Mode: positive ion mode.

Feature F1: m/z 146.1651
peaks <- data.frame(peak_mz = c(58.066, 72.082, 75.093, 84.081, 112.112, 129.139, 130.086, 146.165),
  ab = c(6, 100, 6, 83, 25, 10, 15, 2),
  ann = c("C3H8N+ loss of C4H12N2", "C4H10N+ loss of C3H10N2", "C3H11N2+ loss of C4H9N", NA, NA, "C7H17N2+ loss of NH3", NA, "precursor"))
[M+H]+, C7H19N3, NCCCCNCCCN, spermidine [level 2]. RT = 0.7 min Energy setting: 30.

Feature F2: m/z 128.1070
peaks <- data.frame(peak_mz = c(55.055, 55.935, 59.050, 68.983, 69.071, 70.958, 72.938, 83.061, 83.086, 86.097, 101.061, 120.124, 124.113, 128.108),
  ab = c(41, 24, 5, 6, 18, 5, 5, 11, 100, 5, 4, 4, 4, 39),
  ann = c("C4H7+ loss of C3H7NO", NA, "C3H7O+ loss of C4H7N", NA, "C5H9+ loss of C2H5NO", NA, NA, NA, "C6H11+ loss of CH3NO", "C5H12N+ loss of C2H2O", NA, NA, NA, "precursor"))
Ion formula C7H14NO+; adduct and structure open. RT = 0.9 min Energy setting: 30.

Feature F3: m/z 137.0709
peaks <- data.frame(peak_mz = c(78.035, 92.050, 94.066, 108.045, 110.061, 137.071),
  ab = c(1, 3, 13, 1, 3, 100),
  ann = c(NA, "C6H6N+ loss of CH3NO", "C6H8N+ loss of HNCO", "C6H6NO+ loss of CH3N", "C6H8NO+ loss of HCN", "precursor"))
Ion formula C7H9N2O+; adduct and structure open. Likely class: Pyridines and derivatives. RT = 0.8 min Energy setting: 30.

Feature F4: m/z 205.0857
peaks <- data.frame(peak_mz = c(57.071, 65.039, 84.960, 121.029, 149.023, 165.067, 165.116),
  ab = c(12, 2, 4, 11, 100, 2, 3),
  ann = c("C4H9+ loss of C8H4O3", NA, NA, "C7H5O2+ loss of C5H8O", "C8H5O3+ loss of C4H8", NA, NA))
Ion formula C12H13O3+; adduct and structure open. Likely class: Benzene and substituted derivatives. RT = 0.3 min Energy setting: 30.

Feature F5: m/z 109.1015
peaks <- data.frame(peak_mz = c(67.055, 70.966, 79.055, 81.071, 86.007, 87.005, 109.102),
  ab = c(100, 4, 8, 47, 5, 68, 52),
  ann = c("C5H7+ loss of C3H6", NA, "C6H7+ loss of C2H6", "C6H9+ loss of C2H4", NA, NA, "precursor"))
Ion formula C8H13+; adduct and structure open. RT = 0.9 min Energy setting: 30.

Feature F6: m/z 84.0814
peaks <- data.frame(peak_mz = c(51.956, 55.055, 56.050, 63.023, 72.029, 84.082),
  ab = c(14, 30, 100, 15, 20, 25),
  ann = c(NA, "C4H7+ loss of CH3N", "C3H6N+ loss of C2H4", NA, NA, "precursor"))
Ion formula C5H10N+; adduct and structure open. RT = 0.9 min Energy setting: 30.
Candidates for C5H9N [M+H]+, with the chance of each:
0.25 Pentanenitrile, CCCCC#N
0.08 2-methyl-1-azabicyclo[1.1.1]pentane, CC1C2CN1C2
0.05 1,2,3,6-Tetrahydropyridine, C1=CCNCC1
0.04 2-Methylbutyronitrile, CCC(C)C#N
0.03 1-methyl-1-azaspiro[2.2]pentane, CN1CC12CC2
0.55 other

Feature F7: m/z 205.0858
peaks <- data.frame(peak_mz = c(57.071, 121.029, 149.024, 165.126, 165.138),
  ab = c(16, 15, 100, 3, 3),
  ann = c("C4H9+ loss of C8H4O3", "C7H5O2+ loss of C5H8O", "C8H5O3+ loss of C4H8", NA, NA))
Ion formula C12H13O3+; adduct and structure open. Likely class: Benzene and substituted derivatives. RT = 0.5 min Energy setting: 30.

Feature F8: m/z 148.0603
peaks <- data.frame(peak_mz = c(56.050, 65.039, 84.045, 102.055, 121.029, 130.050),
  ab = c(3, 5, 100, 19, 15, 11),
  ann = c("C3H6N+ loss of C2H4O4", NA, "C4H6NO+ loss of CH2O2 + H2O", "C4H8NO2+ loss of CH2O2", NA, "C5H8NO3+ loss of H2O"))
Neutral formula C5H9NO4 ([M+H]+); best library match glutamic acid, SMILES NC(CCC(=O)O)C(=O)O. RT = 1.0 min Energy setting: 30.

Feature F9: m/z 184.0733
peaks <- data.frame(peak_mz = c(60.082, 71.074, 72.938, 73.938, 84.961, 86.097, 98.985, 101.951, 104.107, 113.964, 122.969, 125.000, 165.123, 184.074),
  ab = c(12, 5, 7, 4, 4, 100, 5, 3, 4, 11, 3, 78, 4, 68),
  ann = c("C3H10N+ protonated trimethylamine", NA, NA, NA, NA, "C5H12N+ loss of H3PO4", "H4O4P+ loss of C5H11N", NA, "C5H14NO+ choline", NA, NA, "C2H6O4P+ loss of C3H9N", NA, "precursor"))
C5H15NO4P, seen as [M]+. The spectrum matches Phosphocholine, C[N+](C)(C)CCOP(=O)(O)O (MSI level 2). Class: Organonitrogen compounds. RT = 1.1 min Energy setting: 30.

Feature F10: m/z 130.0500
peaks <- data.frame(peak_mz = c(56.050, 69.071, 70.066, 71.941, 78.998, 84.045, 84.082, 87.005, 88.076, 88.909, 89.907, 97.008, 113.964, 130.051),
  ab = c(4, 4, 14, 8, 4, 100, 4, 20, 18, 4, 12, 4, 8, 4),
  ann = c(NA, NA, NA, NA, NA, "C4H6NO+ loss of CH2O2", NA, NA, NA, NA, NA, NA, NA, "precursor"))
Ion formula C5H8NO3+; adduct and structure open. RT = 0.9 min Energy setting: 30.
Candidates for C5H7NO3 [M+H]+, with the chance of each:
0.10 Pyroglutamic acid, O=C1CCC(C(=O)O)N1
0.06 5-hydroxy-2,3-dihydro-1H-pyrrole-2-carboxylic acid, O=C(O)C1CC=C(O)N1
0.84 other

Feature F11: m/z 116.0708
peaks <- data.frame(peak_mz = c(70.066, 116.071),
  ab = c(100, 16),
  ann = c("C4H8N+ loss of CH2O2", "precursor"))
Ion formula C5H10NO2+; adduct and structure open. RT = 1.0 min Energy setting: 30.
Candidates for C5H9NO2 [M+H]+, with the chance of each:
0.34 Proline, O=C(O)C1CCCN1
0.66 other

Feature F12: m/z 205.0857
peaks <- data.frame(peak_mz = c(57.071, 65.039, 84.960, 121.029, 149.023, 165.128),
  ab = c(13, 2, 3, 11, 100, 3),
  ann = c("C4H9+ loss of C8H4O3", NA, NA, "C7H5O2+ loss of C5H8O", "C8H5O3+ loss of C4H8", NA))
Ion formula C12H13O3+; adduct and structure open. RT = 0.7 min Energy setting: 30.

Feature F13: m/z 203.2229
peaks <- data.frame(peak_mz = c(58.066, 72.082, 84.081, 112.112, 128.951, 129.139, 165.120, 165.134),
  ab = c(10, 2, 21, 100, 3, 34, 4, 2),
  ann = c("C3H8N+ loss of C7H19N3", "C4H10N+ loss of C6H17N3", "C5H10N+ loss of C5H17N3", NA, NA, "C7H17N2+ loss of C3H10N2", NA, NA))
C10H26N4, seen as [M+H]+. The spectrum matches Spermine, C(CCN)NCCCCNCCCN (MSI level 2). RT = 0.6 min Energy setting: 30.

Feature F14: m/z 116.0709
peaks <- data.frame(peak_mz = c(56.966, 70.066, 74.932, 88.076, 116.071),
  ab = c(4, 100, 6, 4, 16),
  ann = c(NA, "C4H8N+ loss of CH2O2", NA, "C4H10NO+ loss of CO", "precursor"))
Ion formula C5H10NO2+; adduct and structure open. Likely class: Carboxylic acids and derivatives. RT = 1.1 min Energy setting: 30.
Candidates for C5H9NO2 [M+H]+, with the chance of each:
0.34 Proline, O=C(O)C1CCCN1
0.04 Allylglycine, C=CCC(N)C(=O)O
0.62 other

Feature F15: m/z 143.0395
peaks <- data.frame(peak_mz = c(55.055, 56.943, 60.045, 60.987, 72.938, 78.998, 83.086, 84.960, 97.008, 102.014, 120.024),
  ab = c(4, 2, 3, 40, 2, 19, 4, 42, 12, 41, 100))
Not annotated. RT = 1.1 min Energy setting: 30.

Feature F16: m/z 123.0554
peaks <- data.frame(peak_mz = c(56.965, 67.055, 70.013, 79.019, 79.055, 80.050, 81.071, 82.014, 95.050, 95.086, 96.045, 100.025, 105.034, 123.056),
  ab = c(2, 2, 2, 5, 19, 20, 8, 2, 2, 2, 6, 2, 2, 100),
  ann = c(NA, "C5H7+ loss of CN2O", NA, "C5H3O+ loss of CH4N2", NA, "C5H6N+ loss of HNCO", NA, NA, NA, NA, "C5H6NO+ loss of HCN", NA, NA, "precursor"))
C6H6N2O, seen as [M+H]+; assigned to Nicotinamide, NC(=O)c1cccnc1. Likely class: Pyridines and derivatives. RT = 1.0 min Energy setting: 30.
Candidates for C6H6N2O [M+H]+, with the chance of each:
0.94 Nicotinamide, NC(=O)c1cccnc1
0.06 other

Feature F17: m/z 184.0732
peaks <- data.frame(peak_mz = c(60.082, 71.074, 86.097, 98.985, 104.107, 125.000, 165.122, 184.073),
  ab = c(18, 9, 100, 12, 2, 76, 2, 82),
  ann = c("C3H10N+ protonated trimethylamine", NA, "C5H12N+ loss of H3PO4", "H4O4P+ loss of C5H11N", "C5H14NO+ choline", "C2H6O4P+ loss of C3H9N", NA, "precursor"))
C5H15NO4P, seen as [M]+. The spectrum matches Phosphocholine, C[N+](C)(C)CCOP(=O)(O)O (MSI level 2). (Organonitrogen compounds). RT = 1.0 min Energy setting: 30.

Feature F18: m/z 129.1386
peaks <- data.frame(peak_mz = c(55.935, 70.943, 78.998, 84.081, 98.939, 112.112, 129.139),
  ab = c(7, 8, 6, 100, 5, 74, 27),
  ann = c(NA, NA, NA, "C5H10N+ loss of C2H7N", NA, "C7H14N+ loss of NH3", "precursor"))
Ion formula C7H17N2+; adduct and structure open. May be an in-source fragment. RT = 0.7 min Energy setting: 30.

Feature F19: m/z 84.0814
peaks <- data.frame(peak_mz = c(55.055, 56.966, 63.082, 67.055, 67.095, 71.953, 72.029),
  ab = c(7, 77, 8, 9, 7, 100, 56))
No confident match or formula. RT = 0.3 min Energy setting: 30.

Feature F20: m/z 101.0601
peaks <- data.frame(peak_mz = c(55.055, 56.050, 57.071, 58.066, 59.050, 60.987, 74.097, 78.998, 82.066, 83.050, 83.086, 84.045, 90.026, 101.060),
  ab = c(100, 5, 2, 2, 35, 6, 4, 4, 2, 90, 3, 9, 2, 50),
  ann = c("C4H7+ loss of CH2O2", NA, NA, NA, "C3H7O+ loss of C2H2O", NA, NA, NA, NA, "C5H7O+ loss of H2O", NA, NA, NA, "precursor"))
Likely formula C5H8O2 ([M+H]+, ion C5H9O2+). RT = 0.9 min Energy setting: 30.
Candidates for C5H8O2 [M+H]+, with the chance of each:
0.35 Acetylacetone, CC(=O)CC(C)=O
0.10 4-Oxopentanal, CC(=O)CCC=O
0.09 Glutaraldehyde, O=CCCCC=O
0.46 other

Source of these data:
MS platform: Thermo Q Exactive Orbitrap
Run type: pooled QC
Method: positive mode, reversed phase
Sample: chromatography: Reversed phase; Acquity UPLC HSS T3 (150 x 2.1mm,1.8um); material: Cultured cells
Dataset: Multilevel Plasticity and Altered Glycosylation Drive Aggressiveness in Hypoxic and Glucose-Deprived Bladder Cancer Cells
